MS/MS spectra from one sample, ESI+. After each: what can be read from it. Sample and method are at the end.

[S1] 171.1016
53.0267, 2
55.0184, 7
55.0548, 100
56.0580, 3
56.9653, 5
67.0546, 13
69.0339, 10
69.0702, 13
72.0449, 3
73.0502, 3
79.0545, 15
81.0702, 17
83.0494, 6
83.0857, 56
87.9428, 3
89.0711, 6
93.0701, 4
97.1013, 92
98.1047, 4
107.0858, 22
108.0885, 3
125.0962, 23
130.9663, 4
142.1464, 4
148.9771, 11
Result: Composition C9H15O3+; not identified further. Likely class: Lactones. Estimated probability 1.00. It comes off at 192 s.
Peaks: 125.0962 C8H13O+; 107.0858 C8H11+; 97.1013 C7H13+; 83.0857 C6H11+; 83.0494 C5H7O+; 81.0702 C6H9+; 79.0545 C6H7+; 69.0702 C5H9+; 69.0339 C4H5O+; 67.0546 C5H7+; 55.0548 C4H7+; 55.0184 C3H3O+

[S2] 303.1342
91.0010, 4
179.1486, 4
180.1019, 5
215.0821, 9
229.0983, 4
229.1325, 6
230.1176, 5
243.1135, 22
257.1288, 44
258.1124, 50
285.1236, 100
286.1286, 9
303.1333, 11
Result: C16H19N2O4+; most likely C16H18N2O4 as [M+H]+. No structure assigned. Estimated probability 0.93. It comes off at 193 s.
Possible structures for C16H18N2O4 [M+H]+ (probability): C=CC1=C(C)C(=CC2=C(C)C(CCC(=O)O)C(=O)N2)NC1=O, p=0.38; C=CC1=C(C)C(=O)NC1=CC1=C(C)C(CCC(=O)O)C(=O)N1, p=0.35; none of these, p=0.27
Peaks: 303.1333 C16H19N2O4+ (precursor); 285.1236 C16H17N2O3+; 258.1124 C15H16NO3+; 257.1288 C15H17N2O2+; 243.1135 C14H15N2O2+; 230.1176 C14H16NO2+; 215.0821 C12H11N2O2+; 180.1019 C10H14NO2+

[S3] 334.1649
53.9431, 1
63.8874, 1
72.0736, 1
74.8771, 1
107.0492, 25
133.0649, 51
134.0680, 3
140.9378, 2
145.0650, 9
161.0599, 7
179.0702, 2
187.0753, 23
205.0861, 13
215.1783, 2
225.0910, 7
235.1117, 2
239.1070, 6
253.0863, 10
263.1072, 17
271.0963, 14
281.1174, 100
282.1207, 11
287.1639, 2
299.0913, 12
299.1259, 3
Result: C18H24NO5+; most likely C18H20O5 as [M+NH4]+. No structure assigned. Estimated probability 0.99. It comes off at 193 s.
Peaks: 281.1174 C18H17O3+; 271.0963 C16H15O4+; 263.1072 C18H15O2+; 253.0863 C16H13O3+; 239.1070 C16H15O2+; 225.0910 C15H13O2+; 205.0861 C12H13O3+; 187.0753 C12H11O2+; 161.0599 C10H9O2+; 145.0650 C10H9O+; 133.0649 C9H9O+; 107.0492 C7H7O+

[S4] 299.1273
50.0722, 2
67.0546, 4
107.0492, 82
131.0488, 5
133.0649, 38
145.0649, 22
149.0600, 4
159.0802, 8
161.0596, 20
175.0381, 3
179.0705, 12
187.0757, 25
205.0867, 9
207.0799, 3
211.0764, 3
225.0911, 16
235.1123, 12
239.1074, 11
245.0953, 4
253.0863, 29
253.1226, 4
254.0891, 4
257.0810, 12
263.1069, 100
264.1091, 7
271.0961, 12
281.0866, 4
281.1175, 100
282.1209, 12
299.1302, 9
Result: Tentative: Enterolactone (C18H18O4, [M+H]+), O=C1OCC(Cc2cccc(O)c2)C1Cc1cccc(O)c1, or a close isomer. Belongs to Lignans, neolignans and related compounds / Furanoid lignans. It comes off at 195 s.
Peaks: 299.1302 C18H19O4+ (precursor); 281.1175 C18H17O3+; 263.1069 C18H15O2+; 253.1226 C17H17O2+; 239.1074 C16H15O2+; 235.1123 C17H15O+; 205.0867 C12H13O3+; 187.0757 C12H11O2+; 179.0705 C10H11O3+; 161.0596 C10H9O2+; 159.0802 C11H11O+; 149.0600 C9H9O2+; 145.0649 C10H9O+; 133.0649 C9H9O+; 107.0492 C7H7O+

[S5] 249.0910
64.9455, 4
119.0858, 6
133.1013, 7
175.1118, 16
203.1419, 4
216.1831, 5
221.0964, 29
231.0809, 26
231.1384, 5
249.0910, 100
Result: Composition C17H13O2+; not identified further. Estimated probability 1.00. It comes off at 196 s.
Peaks: 249.0910 C17H13O2+ (precursor); 231.0809 C17H11O+; 221.0964 C16H13O+

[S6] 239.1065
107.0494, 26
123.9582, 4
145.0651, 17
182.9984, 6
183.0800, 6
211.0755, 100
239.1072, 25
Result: Composition C16H15O2+; not identified further. Estimated probability 1.00. It comes off at 202 s.
Peaks: 239.1072 C16H15O2+ (precursor); 211.0755 C14H11O2+; 183.0800 C13H11O+; 145.0651 C10H9O+; 107.0494 C7H7O+

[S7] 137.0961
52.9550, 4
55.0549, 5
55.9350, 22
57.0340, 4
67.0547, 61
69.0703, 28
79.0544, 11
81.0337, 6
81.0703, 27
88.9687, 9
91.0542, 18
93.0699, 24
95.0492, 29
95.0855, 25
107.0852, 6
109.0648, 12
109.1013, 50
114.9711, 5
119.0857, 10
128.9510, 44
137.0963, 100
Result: Composition C9H13O+; not identified further. Estimated probability 1.00. It comes off at 205 s.
Peaks: 137.0963 C9H13O+ (precursor); 119.0857 C9H11+; 109.1013 C8H13+; 109.0648 C7H9O+; 107.0852 C8H11+; 95.0855 C7H11+; 95.0492 C6H7O+; 93.0699 C7H9+; 91.0542 C7H7+; 81.0703 C6H9+; 81.0337 C5H5O+; 79.0544 C6H7+; 69.0703 C5H9+; 67.0547 C5H7+; 57.0340 C3H5O+; 55.0549 C4H7+

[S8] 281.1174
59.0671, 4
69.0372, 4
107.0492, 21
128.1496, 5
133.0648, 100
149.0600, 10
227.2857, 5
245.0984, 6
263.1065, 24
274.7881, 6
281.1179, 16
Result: Composition C18H17O3+; not identified further. Likely class: Furanoid lignans. Estimated probability 0.98. It comes off at 209 s.
Possible structures for C18H18O4 [M+H-H2O]+ (probability): Enterolactone, O=C1OCC(Cc2cccc(O)c2)C1Cc1cccc(O)c1, p=0.30; none of these, p=0.70
Peaks: 281.1179 C18H17O3+ (precursor); 263.1065 C18H15O2+; 149.0600 C9H9O2+; 133.0648 C9H9O+; 107.0492 C7H7O+

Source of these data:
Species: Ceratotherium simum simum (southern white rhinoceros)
MS platform: Q Exactive
Setting: zoo
Latitude and longitude as deposited: 32.88 N, 117.23 W
Material: feces
Sex: female
Method: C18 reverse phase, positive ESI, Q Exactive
Extract: methanol-water (1:1)
Health: healthy
Title: SD Zoo - Rhino fecal samples 2019
